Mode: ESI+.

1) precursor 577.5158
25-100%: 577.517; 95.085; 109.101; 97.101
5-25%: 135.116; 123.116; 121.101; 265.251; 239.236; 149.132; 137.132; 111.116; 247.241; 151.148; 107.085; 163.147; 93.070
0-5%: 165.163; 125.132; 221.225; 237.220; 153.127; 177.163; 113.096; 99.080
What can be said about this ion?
The ion is C37H69O4+. Confidence 1.00. RT = 3157 s.
Assigned peaks: 93.070 C7H9+; 95.085 C7H11+; 97.101 C7H13+; 107.085 C8H11+; 109.101 C8H13+; 111.116 C8H15+; 121.101 C9H13+; 123.116 C9H15+; 125.132 C9H17+; 135.116 C10H15+; 137.132 C10H17+; 149.132 C11H17+; 151.148 C11H19+; 153.127 C10H17O+; 163.147 C12H19+; 165.163 C12H21+; 221.225 C16H29+; 237.220 C16H29O+; 239.236 C16H31O+; 247.241 C18H31+; 265.251 C18H33O+; 577.517 C37H69O4+ precursor

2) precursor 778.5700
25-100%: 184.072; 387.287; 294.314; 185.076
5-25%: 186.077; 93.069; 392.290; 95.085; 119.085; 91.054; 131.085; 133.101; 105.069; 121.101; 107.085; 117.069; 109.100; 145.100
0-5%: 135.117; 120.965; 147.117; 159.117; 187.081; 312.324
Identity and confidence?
The ion is C45H81NO7P+. Confidence 0.99. RT = 3162 s.
Assigned peaks: 91.054 C7H7+; 93.069 C7H9+; 95.085 C7H11+; 105.069 C8H9+; 107.085 C8H11+; 109.100 C8H13+; 117.069 C9H9+; 119.085 C9H11+; 121.101 C9H13+; 131.085 C10H11+; 133.101 C10H13+; 135.117 C10H15+; 145.100 C11H13+; 184.072 C5H15NO4P+; 294.314 C20H40N+; 387.287 C25H39O3+; 392.290 C20H43NO4P+

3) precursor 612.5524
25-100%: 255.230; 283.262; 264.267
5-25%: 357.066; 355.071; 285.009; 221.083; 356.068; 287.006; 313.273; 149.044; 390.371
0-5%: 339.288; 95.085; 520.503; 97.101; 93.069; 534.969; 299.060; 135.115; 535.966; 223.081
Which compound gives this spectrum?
The ion is C37H74NO5+. Confidence 0.99. RT = 3188 s.
Assigned peaks: 93.069 C7H9+; 95.085 C7H11+; 97.101 C7H13+; 149.044 C5H9O5+; 255.230 C16H31O2+; 264.267 C18H34N+; 283.262 C18H35O2+; 313.273 C19H37O3+; 339.288 C21H39O3+

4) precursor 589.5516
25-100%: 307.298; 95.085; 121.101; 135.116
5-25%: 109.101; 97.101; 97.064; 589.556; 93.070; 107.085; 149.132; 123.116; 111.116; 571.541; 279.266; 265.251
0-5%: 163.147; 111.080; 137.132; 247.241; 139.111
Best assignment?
The ion is C39H73O3+. Confidence 0.99. RT = 3189 s.
Assigned peaks: 93.070 C7H9+; 95.085 C7H11+; 97.064 C6H9O+; 97.101 C7H13+; 107.085 C8H11+; 109.101 C8H13+; 111.116 C8H15+; 121.101 C9H13+; 123.116 C9H15+; 135.116 C10H15+; 149.132 C11H17+; 163.147 C12H19+; 265.251 C18H33O+; 279.266 C19H35O+; 307.298 C21H39O+; 571.541 C39H71O2+ (loss of H2O); 589.556 C39H73O3+ precursor

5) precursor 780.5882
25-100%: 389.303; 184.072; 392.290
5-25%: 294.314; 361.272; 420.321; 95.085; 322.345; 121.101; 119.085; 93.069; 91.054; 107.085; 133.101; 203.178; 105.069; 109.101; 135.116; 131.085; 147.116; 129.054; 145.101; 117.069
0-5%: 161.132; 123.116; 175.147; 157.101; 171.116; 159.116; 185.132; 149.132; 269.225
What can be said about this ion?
The ion is C45H83NO7P+. Confidence 1.00. RT = 3194 s.
Assigned peaks: 91.054 C7H7+; 93.069 C7H9+; 95.085 C7H11+; 105.069 C8H9+; 107.085 C8H11+; 109.101 C8H13+; 117.069 C9H9+; 119.085 C9H11+; 121.101 C9H13+; 129.054 C6H9O3+; 131.085 C10H11+; 133.101 C10H13+; 135.116 C10H15+; 145.101 C11H13+; 147.116 C11H15+; 184.072 C5H15NO4P+; 203.178 C15H23+; 294.314 C20H40N+; 322.345 C22H44N+; 361.272 C23H37O3+; 389.303 C25H41O3+; 392.290 C20H43NO4P+; 420.321 C22H47NO4P+

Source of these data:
Species: Homo sapiens
Instrument: LTQ Orbitrap Velos
Preparation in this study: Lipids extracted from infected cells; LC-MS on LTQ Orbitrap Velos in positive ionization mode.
This injection: material: cells; strain: 2B4; time: 36 h post-infection; dose: MOI 5; method: lipidomics, positive ionization, LTQ Orbitrap Velos; treatment: icSARS-CoV delta ORF6 mutant infection
Study: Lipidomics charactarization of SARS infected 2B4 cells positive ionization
Tags: proteomics
